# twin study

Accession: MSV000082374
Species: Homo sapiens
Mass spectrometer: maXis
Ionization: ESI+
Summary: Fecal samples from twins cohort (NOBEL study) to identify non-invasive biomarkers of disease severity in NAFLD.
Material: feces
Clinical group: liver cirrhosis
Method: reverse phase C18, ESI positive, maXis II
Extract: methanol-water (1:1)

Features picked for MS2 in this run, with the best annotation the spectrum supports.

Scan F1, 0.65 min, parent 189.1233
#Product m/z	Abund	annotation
75.057	0.055
81.035	0.029
84.080	0.036
86.096	0.575	C5H12N+
87.075	0.029
129.977	0.030
131.047	0.029
132.102	1.000	C6H14NO2+ (loss of C2H3NO)
133.106	0.156
143.118	0.719	C7H15N2O+ (loss of CH2O2)
144.120	0.066
145.125	0.045
156.080	0.032
168.109	0.036
171.063	0.032
171.111	0.066	C8H15N2O2+ (loss of H2O)
173.112	0.026
174.033	0.033
182.048	0.026
184.040	0.025
189.124	0.556	C8H17N2O3+ (precursor)
What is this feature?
C8H17N2O3+; most likely C8H16N2O3 as [M+H]+. No structure assigned. (p = 0.98).
Chance of each structure for C8H16N2O3 [M+H]+: Gly-Ile, CCC(C)C(NC(=O)CN)C(=O)O: 0.17; none of these: 0.83

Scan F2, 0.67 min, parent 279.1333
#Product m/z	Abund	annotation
81.028	0.115
81.071	0.077
91.056	0.245
98.975	0.103
109.021	0.084
111.117	0.077	C8H15+
116.070	0.264	C5H10NO2+
119.050	0.318
127.041	0.153	C9H5N+•
129.100	0.092
136.051	0.115	C8H8O2+•
136.076	1.000	C8H10NO+
137.078	0.146
167.971	0.080
182.017	0.077
209.086	0.092
213.150	0.115
234.147	0.092
258.118	0.092
262.110	0.280
263.140	0.069
279.133	0.310	C14H19N2O4+ (precursor)
Identity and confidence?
C14H19N2O4+; most likely C14H18N2O4 as [M+H]+. No structure assigned. (p = 0.93)

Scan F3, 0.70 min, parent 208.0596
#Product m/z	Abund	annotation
116.051	0.063
143.073	0.060
144.045	0.153	C9H6NO+ (loss of CH2O2 + H2O)
145.047	0.053
146.060	0.065	C9H8NO+ (loss of CH2O3)
147.066	0.053
148.032	0.058
149.043	0.053
162.054	1.000	C9H8NO2+ (loss of CH2O2)
162.994	0.095
163.059	0.093
176.106	0.045
190.048	0.201	C10H8NO3+ (loss of H2O)
193.033	0.040
What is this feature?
C10H10NO4+; most likely C10H9NO4 as [M+H]+. No structure assigned. (p = 0.94).
Chance of each structure for C10H9NO4 [M+H]+: 2-(6-hydroxy-2-oxo-1,3-dihydroindol-3-yl)acetic acid, O=C(O)CC1C(=O)Nc2cc(O)ccc21: 0.08; 2-(7-hydroxy-2-oxo-1,3-dihydroindol-3-yl)acetic acid, O=C(O)CC1C(=O)Nc2c(O)cccc21: 0.07; 2-(5-hydroxy-2-oxo-1,3-dihydroindol-3-yl)acetic acid, O=C(O)CC1C(=O)Nc2ccc(O)cc21 (in silico): 0.05; none of these: 0.80

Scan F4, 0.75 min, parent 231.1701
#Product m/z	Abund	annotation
86.096	1.000	C5H12N+
110.069	0.023
129.061	0.021
143.112	0.025
153.014	0.024
184.134	0.032
185.060	0.023
185.165	0.041	C10H21N2O+ (loss of CH2O2)
189.037	0.022
215.096	0.061
229.158	0.023
231.172	0.463	C11H23N2O3+ (precursor)
What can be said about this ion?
C11H23N2O3+; most likely C11H22N2O3 as [M+H]+. No structure assigned. (p = 0.92)

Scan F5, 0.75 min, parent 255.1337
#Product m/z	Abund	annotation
78.043	0.040
83.048	0.037
84.060	0.045
84.088	0.037
98.096	0.040	C6H12N+
133.086	0.062	C6H13O3+
135.073	0.040
140.072	0.050
140.105	0.047
148.075	0.084	C9H10NO+
148.112	0.484	C10H14N+
149.114	0.075
151.090	0.040
155.977	0.054
174.089	0.047
175.122	1.000	C11H15N2+ (loss of CH4O4)
176.126	0.072
192.105	0.044
201.056	0.054
219.120	0.112
236.130	0.042
239.126	0.039
Annotation?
C12H19N2O4+; most likely C12H18N2O4 as [M+H]+. No structure assigned. (p = 0.95).
Chance of each structure for C12H18N2O4 [M+H]+: pyrraline, NC(CCCCn1c(C=O)ccc1CO)C(=O)O: 0.34; none of these: 0.66

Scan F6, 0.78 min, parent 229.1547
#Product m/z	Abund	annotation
86.097	0.737	C5H12N+
102.055	0.045	C4H8NO2+
116.070	0.593	C5H10NO2+
117.072	0.037
118.070	0.038
118.087	0.045	C5H12NO2+
148.045	0.049
161.019	0.041
166.121	0.156
168.100	0.034
170.063	0.040
184.130	0.094
189.037	0.042
194.126	0.044
195.025	0.109
209.038	0.034
212.038	0.035
213.082	0.038
215.086	0.060
221.032	0.045
225.080	0.049
229.154	1.000	C11H21N2O3+ (precursor)
What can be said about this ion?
C11H21N2O3+; most likely C11H20N2O3 as [M+H]+. No structure assigned. Likely class: Carboxylic acids and derivatives. (p = 0.90).
Chance of each structure for C11H20N2O3 [M+H]+: H-Ile-Pro-OH, CCC(C)C(N)C(=O)N1CCCC1C(=O)O: 0.14; Leucylproline, CC(C)CC(N)C(=O)N1CCCC1C(=O)O: 0.10; none of these: 0.76

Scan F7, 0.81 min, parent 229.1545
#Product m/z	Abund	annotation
86.097	0.189
87.083	0.041
95.087	0.025
103.998	0.023
110.069	0.028
113.086	0.025
116.004	0.027
116.070	1.000	C5H10NO2+
123.943	0.025
127.026	0.023
135.043	0.025
146.959	0.034
166.122	0.025
172.986	0.023
176.028	0.025
187.063	0.023
190.088	0.028
193.078	0.028
196.122	0.025
200.056	0.031
217.072	0.023
229.154	0.543	C11H21N2O3+ (precursor)
What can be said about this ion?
C11H21N2O3+; most likely C11H20N2O3 as [M+H]+. No structure assigned. (p = 0.91)

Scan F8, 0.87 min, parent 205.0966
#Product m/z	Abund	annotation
86.096	0.030
98.011	0.034
115.053	0.133	C9H7+ (loss of C2H6N2O2)
116.898	0.032
118.066	0.232	C8H8N+ (loss of C3H5NO2)
123.039	0.035
130.059	0.023
132.082	0.071
133.085	0.025
134.012	0.027
142.066	0.092	C10H8N+ (loss of CH5NO2)
143.072	0.108	C10H9N+•
144.082	0.172
146.060	0.346	C9H8NO+ (loss of C2H5NO)
147.062	0.026
159.091	0.066	C10H11N2+ tryptophan immonium
162.132	0.025
170.059	0.075	C11H8NO+ (loss of H2O + NH3)
176.982	0.032
181.026	0.028
188.070	1.000	C11H10NO2+ (loss of NH3)
189.076	0.074
Best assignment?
Neutral formula C11H12N2O2 ([M+H]+); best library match Tryptophan, SMILES NC(Cc1c[nH]c2ccccc12)C(=O)O.

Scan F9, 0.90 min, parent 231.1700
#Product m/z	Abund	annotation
84.080	0.080	C5H10N+
85.060	0.062
86.073	0.057
86.095	1.000	C5H12N+
87.098	0.225
97.993	0.041
98.060	0.046	C5H8NO+
117.079	0.055
118.092	0.069
125.968	0.055
130.064	0.051
132.101	0.115	C6H14NO2+ (loss of C5H9NO)
138.127	0.055	C9H16N+ (loss of C2H7NO3)
139.021	0.037
146.967	0.076
166.124	0.053
184.131	0.244
185.163	0.041	C10H21N2O+ (loss of CH2O2)
210.933	0.044
213.093	0.062
213.151	0.057
231.170	0.469	C11H23N2O3+ (precursor)
Which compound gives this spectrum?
C11H23N2O3+; most likely C11H22N2O3 as [M+H]+. No structure assigned. Likely class: Carboxylic acids and derivatives. (p = 0.91)

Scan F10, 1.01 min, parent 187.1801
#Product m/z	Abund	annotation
85.069	0.007
86.096	0.127	C5H12N+
87.100	0.009
98.975	0.007
103.124	0.015
114.090	0.011	C6H12NO+ (loss of C4H11N)
116.077	0.006
141.090	0.005
150.960	0.005
164.029	0.008
170.115	0.007
170.153	0.176	C10H20NO+ (loss of NH3)
171.148	0.006
171.167	0.007
177.077	0.006
187.180	1.000	C10H23N2O+ (precursor)
What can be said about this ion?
C10H23N2O+; most likely C10H22N2O as [M+H]+. No structure assigned. (p = 0.96).
Chance of each structure for C10H22N2O [M+H]+: C5:0 Cadaverine, CCCCC(=O)NCCCCCN (in silico): 0.06; N-(5-aminopentyl)-3-methylbutanamide, CC(C)CC(=O)NCCCCCN (in silico): 0.05; none of these: 0.89

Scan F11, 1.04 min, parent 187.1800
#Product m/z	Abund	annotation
85.066	0.021
86.097	0.176	C5H12N+
87.099	0.022
103.122	0.043	C5H15N2+ (loss of C5H8O)
114.093	0.019
134.996	0.005
137.993	0.005
145.952	0.006
169.087	0.006
170.125	0.008
170.153	0.186	C10H20NO+ (loss of NH3)
171.158	0.037
187.180	1.000	C10H23N2O+ (precursor)
Identity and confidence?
C10H23N2O+; most likely C10H22N2O as [M+H]+. No structure assigned. (p = 0.98).
Chance of each structure for C10H22N2O [M+H]+: C5:0 Cadaverine, CCCCC(=O)NCCCCCN (in silico): 0.06; N-(5-aminopentyl)-3-methylbutanamide, CC(C)CC(=O)NCCCCCN (in silico): 0.05; none of these: 0.89

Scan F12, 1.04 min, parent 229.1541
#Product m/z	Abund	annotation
86.096	0.895	C5H12N+
116.070	1.000	C5H10NO2+
145.023	0.077
160.109	0.070
163.943	0.052
167.013	0.044
181.007	0.067
184.078	0.072
192.121	0.070
229.154	0.469	C11H21N2O3+ (precursor)
What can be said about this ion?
C11H21N2O3+; most likely C11H20N2O3 as [M+H]+. No structure assigned. (p = 0.98).
Chance of each structure for C11H20N2O3 [M+H]+: H-Ile-Pro-OH, CCC(C)C(N)C(=O)N1CCCC1C(=O)O: 0.17; Leucylproline, CC(C)CC(N)C(=O)N1CCCC1C(=O)O: 0.14; none of these: 0.69

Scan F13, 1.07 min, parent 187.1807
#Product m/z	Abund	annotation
85.065	0.026	C5H9O+
86.097	0.188	C5H12N+
87.091	0.017	C4H11N2+
87.109	0.024
98.977	0.019
102.089	0.018
102.994	0.015
103.123	0.028	C5H15N2+ (loss of C5H8O)
114.099	0.010
163.029	0.017
170.153	0.126	C10H20NO+ (loss of NH3)
171.155	0.013
181.041	0.036
187.180	1.000	C10H23N2O+ (precursor)
Identity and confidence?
C10H23N2O+; most likely C10H22N2O as [M+H]+. No structure assigned. (p = 0.95).
Chance of each structure for C10H22N2O [M+H]+: C5:0 Cadaverine, CCCCC(=O)NCCCCCN (in silico): 0.06; N-(5-aminopentyl)-3-methylbutanamide, CC(C)CC(=O)NCCCCCN (in silico): 0.05; none of these: 0.89

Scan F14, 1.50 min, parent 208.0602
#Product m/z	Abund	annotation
134.058	0.039
144.045	0.059
148.041	0.029
162.055	1.000	C9H8NO2+ (loss of CH2O2)
163.057	0.130
190.049	0.183	C10H8NO3+ (loss of H2O)
191.049	0.021
208.061	0.073	C10H10NO4+ (precursor)
Best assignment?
C10H10NO4+; most likely C10H9NO4 as [M+H]+. No structure assigned. (p = 0.98).
Chance of each structure for C10H9NO4 [M+H]+: 2-(6-hydroxy-2-oxo-1,3-dihydroindol-3-yl)acetic acid, O=C(O)CC1C(=O)Nc2cc(O)ccc21: 0.08; 2-(7-hydroxy-2-oxo-1,3-dihydroindol-3-yl)acetic acid, O=C(O)CC1C(=O)Nc2c(O)cccc21: 0.07; 2-(5-hydroxy-2-oxo-1,3-dihydroindol-3-yl)acetic acid, O=C(O)CC1C(=O)Nc2ccc(O)cc21 (in silico): 0.05; none of these: 0.80

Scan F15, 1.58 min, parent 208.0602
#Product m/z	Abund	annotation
144.043	0.058
148.037	0.032
162.055	1.000	C9H8NO2+ (loss of CH2O2)
163.058	0.083
190.050	0.227	C10H8NO3+ (loss of H2O)
208.060	0.159	C10H10NO4+ (precursor)
Annotation?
C10H10NO4+; most likely C10H9NO4 as [M+H]+. No structure assigned. (p = 0.98).
Chance of each structure for C10H9NO4 [M+H]+: 2-(6-hydroxy-2-oxo-1,3-dihydroindol-3-yl)acetic acid, O=C(O)CC1C(=O)Nc2cc(O)ccc21: 0.08; 2-(7-hydroxy-2-oxo-1,3-dihydroindol-3-yl)acetic acid, O=C(O)CC1C(=O)Nc2c(O)cccc21: 0.07; 2-(5-hydroxy-2-oxo-1,3-dihydroindol-3-yl)acetic acid, O=C(O)CC1C(=O)Nc2ccc(O)cc21 (in silico): 0.05; none of these: 0.80

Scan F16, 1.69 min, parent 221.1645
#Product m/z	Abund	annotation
86.095	0.107	C5H12N+
87.101	0.014
91.054	0.050	C7H7+
104.122	0.015
110.072	0.008
125.030	0.011
176.982	0.008
177.028	0.007
199.030	0.010
204.138	0.166	C13H18NO+ (loss of NH3)
205.132	0.019	C12H17N2O+ (loss of CH4)
218.027	0.008
221.164	1.000	C13H21N2O+ (precursor)
What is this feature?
C13H21N2O+; most likely C13H20N2O as [M+H]+. No structure assigned. Likely class: Benzene and substituted derivatives. (p = 0.97).
Chance of each structure for C13H20N2O [M+H]+: N-(5-aminopentyl)-2-phenylacetamide, NCCCCCNC(=O)Cc1ccccc1 (in silico): 0.12; N-(5-aminopentyl)-4-methylbenzamide, Cc1ccc(C(=O)NCCCCCN)cc1: 0.09; N-(5-aminopentyl)-2-methylbenzamide, Cc1ccccc1C(=O)NCCCCCN: 0.03; none of these: 0.76

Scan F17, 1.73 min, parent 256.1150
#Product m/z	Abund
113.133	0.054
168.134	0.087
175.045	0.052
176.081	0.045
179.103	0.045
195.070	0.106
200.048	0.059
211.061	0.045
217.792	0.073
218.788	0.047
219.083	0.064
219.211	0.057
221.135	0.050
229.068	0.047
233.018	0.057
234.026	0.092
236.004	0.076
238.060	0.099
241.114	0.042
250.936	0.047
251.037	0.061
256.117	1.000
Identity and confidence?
Not annotated.

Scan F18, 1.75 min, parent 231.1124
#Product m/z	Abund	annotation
97.102	0.046
102.051	0.035
130.063	0.122
131.067	0.030
142.056	0.032
143.073	0.038
144.078	0.051
146.059	0.032	C9H8NO+ (loss of C4H7NO)
154.074	0.040
157.089	0.066
158.096	1.000	C11H12N+ (loss of C2H3NO2)
159.100	0.110
168.082	0.243
170.093	0.033
177.008	0.037
187.122	0.076
188.069	0.156
203.074	0.038
210.996	0.032
214.085	0.637	C13H12NO2+ (loss of NH3)
215.088	0.030
231.114	0.353	C13H15N2O2+ (precursor)
Annotation?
Level 2: Tetrahydroharman-3-carboxylic acid | C13H14N2O2 | [M+H]+ | CC1NC(C(=O)O)Cc2c1[nH]c1ccccc21

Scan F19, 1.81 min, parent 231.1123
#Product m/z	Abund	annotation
84.962	0.024
102.055	0.084	C4H8NO2+
115.055	0.025
117.056	0.025
130.064	0.046	C9H8N+
143.072	0.136	C10H9N+•
144.083	0.046
147.062	0.024
154.067	0.036
157.093	0.059
158.096	1.000	C11H12N+ (loss of C2H3NO2)
159.101	0.172
168.079	0.193	C12H10N+ (loss of CH5NO2)
170.060	0.024
172.077	0.042
177.960	0.045
186.014	0.025
188.072	0.258
189.074	0.045
214.086	0.526	C13H12NO2+ (loss of NH3)
215.092	0.079
231.114	0.546	C13H15N2O2+ (precursor)
Annotation?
Tentative: Tetrahydroharman-3-carboxylic acid (C13H14N2O2, [M+H]+), CC1NC(C(=O)O)Cc2c1[nH]c1ccccc21, or a close isomer.

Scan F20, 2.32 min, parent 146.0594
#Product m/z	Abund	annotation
101.038	0.038	C8H5+ (loss of CH3NO)
117.053	0.035
118.064	0.066	C8H8N+ (loss of CO)
128.049	0.243	C9H6N+ (loss of H2O)
146.060	1.000	C9H8NO+ (precursor)
What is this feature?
Ion formula C9H8NO+; adduct and structure open. May be an in-source fragment. (p = 1.00)

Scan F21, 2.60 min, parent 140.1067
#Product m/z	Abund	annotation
89.939	0.033
95.087	0.032
96.083	0.035
105.069	0.028	C8H9+ (loss of H2O + NH3)
110.059	0.045	C6H8NO+ (loss of C2H6)
111.068	0.126
112.075	0.163	C6H10NO+ (loss of C2H4)
116.968	0.025
124.085	0.028
125.081	0.024
140.106	1.000	C8H14NO+ (precursor)
What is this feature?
C8H14NO+; most likely C8H13NO as [M+H]+. No structure assigned. (p = 0.99).
Chance of each structure: 4,5-Dimethyl-2-propyloxazole, CCCc1nc(C)c(C)o1 as [M+H]+: 0.28; 3-(2-methylbutan-2-yl)-1,2-oxazole, CCC(C)(C)c1ccon1 as [M+H]+: 0.06; ethyl-(furan-3-yl)-dimethylazanium, CC[N+](C)(C)c1ccoc1 as [M]+: 0.03; none of these: 0.63

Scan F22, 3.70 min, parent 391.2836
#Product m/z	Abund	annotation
105.073	0.051
107.086	0.092
119.085	0.059
145.098	0.066
161.129	0.057
201.161	0.063
215.182	0.093
245.146	0.087
273.184	0.054
309.261	0.115
310.261	0.056
319.242	0.074	C24H31+ (loss of H8O4)
327.267	0.360	C23H35O+ (loss of CH2O2 + H2O)
328.271	0.177
337.249	0.307	C24H33O+ (loss of 3 H2O)
338.256	0.077
355.260	1.000	C24H35O2+ (loss of 2 H2O)
356.267	0.187	C24H36O2+•
373.273	0.713	C24H37O3+ (loss of H2O)
374.274	0.259
375.276	0.102
391.288	0.053
What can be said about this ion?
C24H38O4, [M+H]+: 12-Ketolithocholic acid or an isomer (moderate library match). CC(CCC(=O)O)C1CCC2C3CCC4CC(O)CCC4(C)C3CC(=O)C12C Ambiguous: 3a,7k-chenodeoxy-cholic-acid (CC(CCC(=O)O)C1CCC2C3C(=O)CC4CC(O)CCC4(C)C3CCC12C) fits too.

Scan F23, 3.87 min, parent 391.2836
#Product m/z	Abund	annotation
107.084	0.058	C8H11+
145.101	0.208	C11H13+
147.116	0.058	C11H15+
149.133	0.071	C11H17+
159.115	0.050
185.133	0.055	C14H17+
199.148	0.098	C15H19+
215.180	0.110	C16H23+
227.181	0.070
245.151	0.055	C16H21O2+
247.166	0.050
259.169	0.052	C17H23O2+
309.257	0.863	C23H33+ (loss of CH6O4)
310.260	0.169
327.268	0.053	C23H35O+ (loss of CH2O2 + H2O)
337.252	0.296	C24H33O+ (loss of 3 H2O)
338.254	0.096
355.263	1.000	C24H35O2+ (loss of 2 H2O)
356.266	0.226
373.272	0.534	C24H37O3+ (loss of H2O)
374.274	0.130
391.288	0.059
What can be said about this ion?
Neutral formula C24H38O4 ([M+H]+); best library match 12-Ketolithocholic acid, SMILES CC(CCC(=O)O)C1CCC2C3CCC4CC(O)CCC4(C)C3CC(=O)C12C. Stereochemistry is not determined.

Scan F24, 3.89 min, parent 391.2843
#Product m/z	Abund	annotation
119.085	0.029
145.101	0.090	C11H13+
149.132	0.043	C11H17+
157.100	0.030
159.117	0.031
199.147	0.052	C15H19+
201.164	0.038	C15H21+
213.162	0.033	C16H21+
215.178	0.107	C16H23+
245.154	0.037	C16H21O2+
309.257	0.726	C23H33+ (loss of CH6O4)
310.260	0.186
319.239	0.049	C24H31+ (loss of H8O4)
327.269	0.047	C23H35O+ (loss of CH2O2 + H2O)
337.252	0.252	C24H33O+ (loss of 3 H2O)
338.257	0.081
355.263	1.000	C24H35O2+ (loss of 2 H2O)
356.267	0.253
357.271	0.029
373.273	0.623	C24H37O3+ (loss of H2O)
374.279	0.154
391.283	0.065	C24H39O4+ (precursor)
What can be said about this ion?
[M+H]+ of 12-Ketolithocholic acid (C24H38O4); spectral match. CC(CCC(=O)O)C1CCC2C3CCC4CC(O)CCC4(C)C3CC(=O)C12C Isomers are not excluded.

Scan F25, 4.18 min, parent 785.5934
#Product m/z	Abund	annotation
135.115	0.048
147.117	0.038
149.131	0.027
161.131	0.034
163.147	0.027
175.148	0.033
201.162	0.038
215.180	0.050	C16H23+
221.153	0.024
229.195	0.032
243.210	0.024
247.171	0.025
275.202	0.026
321.259	0.032
339.270	0.049
357.279	1.000	C24H37O2+
358.281	0.216
375.289	0.100	C24H39O3+
376.293	0.034
What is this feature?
Ion formula C48H81O8+; adduct and structure open. (p = 1.00).
Chance of each structure for C24H40O4 [2M+H]+: ChenoDeoxyCholic acid, CC(CCC(=O)O)C1CCC2C3C(O)CC4CC(O)CCC4(C)C3CCC12C: 0.30; Hyodeoxycholic acid, CC(CCC(=O)O)C1CCC2C3CC(O)C4CC(O)CCC4(C)C3CCC12C: 0.06; none of these: 0.64
